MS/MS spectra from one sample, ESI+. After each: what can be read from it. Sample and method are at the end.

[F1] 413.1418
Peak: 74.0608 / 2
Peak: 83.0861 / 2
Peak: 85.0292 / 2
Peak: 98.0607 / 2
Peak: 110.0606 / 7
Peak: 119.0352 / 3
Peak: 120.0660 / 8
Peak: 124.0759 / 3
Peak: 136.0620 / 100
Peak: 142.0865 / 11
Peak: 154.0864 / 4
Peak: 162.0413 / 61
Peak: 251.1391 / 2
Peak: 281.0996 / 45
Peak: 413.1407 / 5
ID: Fragments: 162.0413 C6H4N5O+, 136.0620 C5H6N5+, 120.0660 C4H10NO3+. Tentative: N6-Threonylcarbamoyladenosine (C15H20N6O8, [M+H]+), CC(O)C(NC(=O)Nc1ncnc2c1ncn2C1OC(CO)C(O)C1O)C(=O)O, or a close isomer. Belongs to Purine nucleosides. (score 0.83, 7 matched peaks). Collision energy 27.5.

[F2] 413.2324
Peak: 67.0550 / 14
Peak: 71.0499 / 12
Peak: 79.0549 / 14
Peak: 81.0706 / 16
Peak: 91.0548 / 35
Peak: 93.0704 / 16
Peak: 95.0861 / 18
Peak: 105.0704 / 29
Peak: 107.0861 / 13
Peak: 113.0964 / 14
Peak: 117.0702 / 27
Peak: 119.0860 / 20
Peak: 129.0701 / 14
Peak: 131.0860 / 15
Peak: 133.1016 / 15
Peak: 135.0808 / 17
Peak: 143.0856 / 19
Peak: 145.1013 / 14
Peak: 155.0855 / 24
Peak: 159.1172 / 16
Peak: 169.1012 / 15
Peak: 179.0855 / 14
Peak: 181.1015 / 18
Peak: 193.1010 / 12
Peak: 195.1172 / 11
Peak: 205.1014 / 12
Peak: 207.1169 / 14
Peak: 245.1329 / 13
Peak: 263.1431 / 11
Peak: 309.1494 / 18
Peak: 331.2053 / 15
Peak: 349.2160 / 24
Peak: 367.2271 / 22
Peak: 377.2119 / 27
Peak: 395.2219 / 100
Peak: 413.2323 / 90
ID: Peaks explained: 395.2219 C25H31O4+, 105.0704 C8H9+, 91.0548 C7H7+. The ion is C25H33O5+. Confidence 0.98. Collision energy 27.5.

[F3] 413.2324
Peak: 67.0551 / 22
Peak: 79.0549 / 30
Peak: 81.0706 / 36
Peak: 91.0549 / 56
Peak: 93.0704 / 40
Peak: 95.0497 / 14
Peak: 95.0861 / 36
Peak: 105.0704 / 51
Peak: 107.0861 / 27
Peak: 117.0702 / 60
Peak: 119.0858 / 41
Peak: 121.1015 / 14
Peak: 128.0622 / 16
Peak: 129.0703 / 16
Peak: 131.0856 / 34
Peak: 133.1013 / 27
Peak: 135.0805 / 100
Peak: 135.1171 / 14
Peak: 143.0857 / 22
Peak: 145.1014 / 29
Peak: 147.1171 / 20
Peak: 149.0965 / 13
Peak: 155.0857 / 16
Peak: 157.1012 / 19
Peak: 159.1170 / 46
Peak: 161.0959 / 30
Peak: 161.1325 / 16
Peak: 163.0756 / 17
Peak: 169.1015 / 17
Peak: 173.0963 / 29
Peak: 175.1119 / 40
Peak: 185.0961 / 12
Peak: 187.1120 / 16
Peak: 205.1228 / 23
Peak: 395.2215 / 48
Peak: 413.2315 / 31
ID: Peaks explained: 135.0805 C9H11O+, 117.0702 C9H9+, 91.0549 C7H7+. The ion is C25H33O5+. Confidence 0.99. Collision energy 27.5.

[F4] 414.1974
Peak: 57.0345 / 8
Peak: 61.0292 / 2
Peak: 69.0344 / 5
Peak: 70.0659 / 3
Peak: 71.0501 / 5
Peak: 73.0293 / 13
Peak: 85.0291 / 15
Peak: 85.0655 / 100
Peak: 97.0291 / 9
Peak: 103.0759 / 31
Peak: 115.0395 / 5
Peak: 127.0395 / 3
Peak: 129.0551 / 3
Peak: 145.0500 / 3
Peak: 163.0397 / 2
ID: Main product ions: 103.0759 C5H11O2+, 85.0655 C5H9O+, 85.0291 C4H5O2+. Likely formula C16H28O11 ([M+NH4]+, ion C16H32NO11+). Confidence 0.93. Collision energy 27.5.
Structure candidates for C16H28O11 [M+NH4]+, most likely first: CC(=O)CC(C)OC1OC(COC2OCC(O)C(O)C2O)C(O)C(O)C1O (in silico), p=0.13; CCC(C)C(=O)OC1OC(COC2OCC(O)C(O)C2O)C(O)C(O)C1O, p=0.05; none of these, p=0.82

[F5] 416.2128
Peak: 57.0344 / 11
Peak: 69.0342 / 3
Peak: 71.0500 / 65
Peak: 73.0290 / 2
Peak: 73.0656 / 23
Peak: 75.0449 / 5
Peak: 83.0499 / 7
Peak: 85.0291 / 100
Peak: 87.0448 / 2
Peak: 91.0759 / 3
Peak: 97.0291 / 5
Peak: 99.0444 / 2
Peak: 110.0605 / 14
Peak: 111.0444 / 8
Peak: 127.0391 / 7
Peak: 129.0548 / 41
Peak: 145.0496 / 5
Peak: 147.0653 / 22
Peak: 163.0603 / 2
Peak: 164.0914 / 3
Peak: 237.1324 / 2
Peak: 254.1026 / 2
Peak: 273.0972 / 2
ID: Assigned ions: 129.0548 C6H9O3+, 85.0291 C4H5O2+, 71.0500 C4H7O+. Likely formula C16H30O11 ([M+NH4]+, ion C16H34NO11+). Confidence 0.99. Collision energy 27.5.
Structure candidates for C16H30O11 [M+NH4]+, most likely first: CC(O)C(C)OC1OC(COC2OC(C)C(O)C(O)C2O)C(O)C(O)C1O (in silico), p=0.13; none of these, p=0.87

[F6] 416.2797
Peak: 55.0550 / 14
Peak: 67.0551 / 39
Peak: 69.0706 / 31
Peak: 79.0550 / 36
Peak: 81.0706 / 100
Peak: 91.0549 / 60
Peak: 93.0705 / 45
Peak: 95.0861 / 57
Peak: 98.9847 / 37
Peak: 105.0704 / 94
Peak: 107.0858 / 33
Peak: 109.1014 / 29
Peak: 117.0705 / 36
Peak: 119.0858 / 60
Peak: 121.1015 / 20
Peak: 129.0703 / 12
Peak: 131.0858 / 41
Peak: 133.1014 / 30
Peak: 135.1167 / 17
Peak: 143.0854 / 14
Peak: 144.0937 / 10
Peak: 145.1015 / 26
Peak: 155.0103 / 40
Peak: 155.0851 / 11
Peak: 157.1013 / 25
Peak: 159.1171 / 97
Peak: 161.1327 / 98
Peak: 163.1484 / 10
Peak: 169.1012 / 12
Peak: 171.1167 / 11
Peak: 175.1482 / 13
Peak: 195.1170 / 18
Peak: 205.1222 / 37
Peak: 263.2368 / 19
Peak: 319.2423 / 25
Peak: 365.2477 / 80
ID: Main product ions: 161.1327 C12H17+, 159.1171 C12H15+, 119.0858 C9H11+, 105.0704 C8H9+, 91.0549 C7H7+, 81.0706 C6H9+. The ion is C25H38NO4+. Confidence 0.99. Collision energy 27.5.

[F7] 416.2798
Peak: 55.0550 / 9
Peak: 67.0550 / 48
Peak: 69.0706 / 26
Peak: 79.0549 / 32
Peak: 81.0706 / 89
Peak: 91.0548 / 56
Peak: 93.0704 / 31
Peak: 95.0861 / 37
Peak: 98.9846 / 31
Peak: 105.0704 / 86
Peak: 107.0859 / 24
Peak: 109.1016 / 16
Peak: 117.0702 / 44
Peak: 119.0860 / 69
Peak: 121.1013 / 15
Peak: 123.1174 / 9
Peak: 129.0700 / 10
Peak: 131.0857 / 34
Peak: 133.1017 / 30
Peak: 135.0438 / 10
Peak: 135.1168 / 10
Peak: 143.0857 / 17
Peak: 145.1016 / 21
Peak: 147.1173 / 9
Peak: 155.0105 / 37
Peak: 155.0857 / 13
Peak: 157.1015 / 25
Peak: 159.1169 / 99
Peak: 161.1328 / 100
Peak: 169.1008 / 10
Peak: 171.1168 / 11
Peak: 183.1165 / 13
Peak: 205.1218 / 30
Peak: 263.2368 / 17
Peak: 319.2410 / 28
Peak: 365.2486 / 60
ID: Main product ions: 161.1328 C12H17+, 159.1169 C12H15+. The ion is C25H38NO4+. Confidence 0.99. Collision energy 27.5.

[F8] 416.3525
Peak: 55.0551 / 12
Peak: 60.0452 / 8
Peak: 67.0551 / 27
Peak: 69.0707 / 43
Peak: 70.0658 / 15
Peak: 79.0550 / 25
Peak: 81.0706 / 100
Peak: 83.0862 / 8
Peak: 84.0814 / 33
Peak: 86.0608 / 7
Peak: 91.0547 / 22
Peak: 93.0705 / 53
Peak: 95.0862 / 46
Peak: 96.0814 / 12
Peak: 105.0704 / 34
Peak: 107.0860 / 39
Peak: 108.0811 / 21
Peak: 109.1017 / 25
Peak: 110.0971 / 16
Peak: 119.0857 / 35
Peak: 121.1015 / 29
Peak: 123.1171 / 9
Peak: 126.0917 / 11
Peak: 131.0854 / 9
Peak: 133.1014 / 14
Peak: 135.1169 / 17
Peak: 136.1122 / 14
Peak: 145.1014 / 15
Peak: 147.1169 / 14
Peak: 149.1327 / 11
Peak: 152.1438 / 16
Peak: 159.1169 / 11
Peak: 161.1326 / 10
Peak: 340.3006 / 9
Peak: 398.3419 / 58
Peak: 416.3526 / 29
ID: Main product ions: 398.3419 C27H44NO+, 95.0862 C7H11+, 93.0705 C7H9+, 81.0706 C6H9+. The ion is C27H46NO2+. Confidence 1.00. Collision energy 27.5.

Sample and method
Species named by the depositors: Laurus nobilis
Acquired on: Q Exactive
Data set: Reference metabolome of Laurus nobilis, several tissues, redundant spectra removed
